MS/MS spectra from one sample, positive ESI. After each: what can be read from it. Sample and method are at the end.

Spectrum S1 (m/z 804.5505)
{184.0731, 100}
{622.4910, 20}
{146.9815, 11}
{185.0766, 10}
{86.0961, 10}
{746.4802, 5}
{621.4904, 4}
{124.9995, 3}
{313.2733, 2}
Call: Lipid PC 38:7 (C46H78NO8P, [M+H]+); chains and positions are not fixed. Estimated probability 0.94. Eluted at 1526 s.

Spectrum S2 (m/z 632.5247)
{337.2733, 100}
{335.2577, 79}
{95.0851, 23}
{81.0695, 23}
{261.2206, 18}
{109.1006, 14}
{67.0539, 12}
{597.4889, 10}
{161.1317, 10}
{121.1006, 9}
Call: Main product ions: 337.2733 C21H37O3+, 335.2577 C21H35O3+, 95.0851 C7H11+. [M+NH4]+ of DG 18:2_18:3, C39H66O5 (rule-based lipid annotation). Eluted at 1527 s.

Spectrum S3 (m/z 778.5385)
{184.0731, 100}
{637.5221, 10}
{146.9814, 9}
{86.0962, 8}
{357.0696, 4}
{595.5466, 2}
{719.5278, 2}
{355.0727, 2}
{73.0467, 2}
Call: Ion formula C44H77NO8P+; adduct and structure open. Likely class: Glycerophospholipids. Estimated probability 1.00. Eluted at 1527 s.

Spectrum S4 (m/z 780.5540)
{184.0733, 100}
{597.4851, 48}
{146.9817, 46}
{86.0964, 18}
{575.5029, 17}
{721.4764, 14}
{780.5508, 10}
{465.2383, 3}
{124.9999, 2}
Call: Ion formula C42H80NNaO8P+; adduct and structure open. Likely class: Glycerophospholipids. Estimated probability 0.99. Eluted at 1528 s.

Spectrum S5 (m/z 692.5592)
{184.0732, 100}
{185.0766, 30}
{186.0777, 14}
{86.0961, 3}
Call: Likely formula C38H78NO7P ([M+H]+, ion C38H79NO7P+). Likely class: Glycerophospholipids. Estimated probability 0.90. Eluted at 1528 s.

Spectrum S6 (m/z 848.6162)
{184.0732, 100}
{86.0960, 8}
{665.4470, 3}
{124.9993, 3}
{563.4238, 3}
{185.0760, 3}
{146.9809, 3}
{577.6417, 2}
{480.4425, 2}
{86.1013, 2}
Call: Main product ions: 184.0732 C5H15NO4P+, 86.0960 C5H12N+. Likely formula C49H86NO8P ([M+H]+, ion C49H87NO8P+). Estimated probability 0.96. Eluted at 1528 s.

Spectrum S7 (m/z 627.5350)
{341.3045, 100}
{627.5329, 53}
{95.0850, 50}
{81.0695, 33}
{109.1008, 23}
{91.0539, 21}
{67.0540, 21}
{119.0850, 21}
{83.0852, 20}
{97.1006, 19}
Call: Ion formula C41H71O4+; adduct and structure open. Likely class: Glycerolipids. Estimated probability 0.96. Eluted at 1531 s.

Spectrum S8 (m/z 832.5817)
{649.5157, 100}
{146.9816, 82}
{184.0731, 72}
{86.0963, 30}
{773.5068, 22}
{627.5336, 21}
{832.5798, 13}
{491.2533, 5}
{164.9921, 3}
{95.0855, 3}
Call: Main product ions: 773.5068 C43H75NaO8P+, 146.9816 C2H5NaO4P+, 86.0963 C5H12N+. Likely formula C46H84NO8P ([M+Na]+, ion C46H84NNaO8P+). Likely class: Glycerophospholipids. Estimated probability 0.96. Eluted at 1534 s.

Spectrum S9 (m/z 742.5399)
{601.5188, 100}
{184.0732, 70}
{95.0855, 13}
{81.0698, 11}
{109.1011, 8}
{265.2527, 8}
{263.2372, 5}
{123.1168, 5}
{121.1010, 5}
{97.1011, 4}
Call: Fragments: 601.5188 C39H69O4+, 265.2527 C18H33O+, 184.0732 C5H15NO4P+, 109.1011 C8H13+, 95.0855 C7H11+, 81.0698 C6H9+. Ion formula C41H77NO8P+; adduct and structure open. Likely class: Glycerophospholipids. Estimated probability 1.00. Eluted at 1538 s.

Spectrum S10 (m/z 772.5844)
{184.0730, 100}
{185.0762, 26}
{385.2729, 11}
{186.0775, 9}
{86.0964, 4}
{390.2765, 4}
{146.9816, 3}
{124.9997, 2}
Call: Likely formula C43H82NO8P ([M+H]+, ion C43H83NO8P+). Estimated probability 0.95. Eluted at 1540 s.

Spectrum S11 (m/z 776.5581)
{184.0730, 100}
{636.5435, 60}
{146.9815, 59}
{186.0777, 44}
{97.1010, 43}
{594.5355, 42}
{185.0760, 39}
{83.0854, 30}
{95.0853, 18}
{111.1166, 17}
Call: Likely formula C45H80NO8P ([M+H-H2O]+, ion C45H79NO7P+). Likely class: Glycerophospholipids. Estimated probability 0.91. Eluted at 1545 s.

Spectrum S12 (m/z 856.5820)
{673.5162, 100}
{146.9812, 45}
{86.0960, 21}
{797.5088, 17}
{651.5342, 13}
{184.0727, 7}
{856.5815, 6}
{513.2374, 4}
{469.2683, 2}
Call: Fragments: 797.5088 C45H75NaO8P+, 651.5342 C43H71O4+, 513.2374 C27H39NaO6P+, 146.9812 C2H5NaO4P+, 86.0960 C5H12N+. Likely formula C48H84NO8P ([M+Na]+, ion C48H84NNaO8P+). Likely class: Glycerophospholipids. Estimated probability 0.94. Eluted at 1546 s.

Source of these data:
Source: Homo sapiens
Acquired on: Orbitrap Eclipse
Study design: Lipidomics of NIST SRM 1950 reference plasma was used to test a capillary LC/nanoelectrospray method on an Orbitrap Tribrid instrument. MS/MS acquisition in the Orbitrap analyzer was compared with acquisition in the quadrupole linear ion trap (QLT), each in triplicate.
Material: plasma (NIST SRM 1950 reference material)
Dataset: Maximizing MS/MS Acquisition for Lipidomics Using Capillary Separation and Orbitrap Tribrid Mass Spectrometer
Keywords: lipidomics, nanoLC, tribrid instrument
Accession: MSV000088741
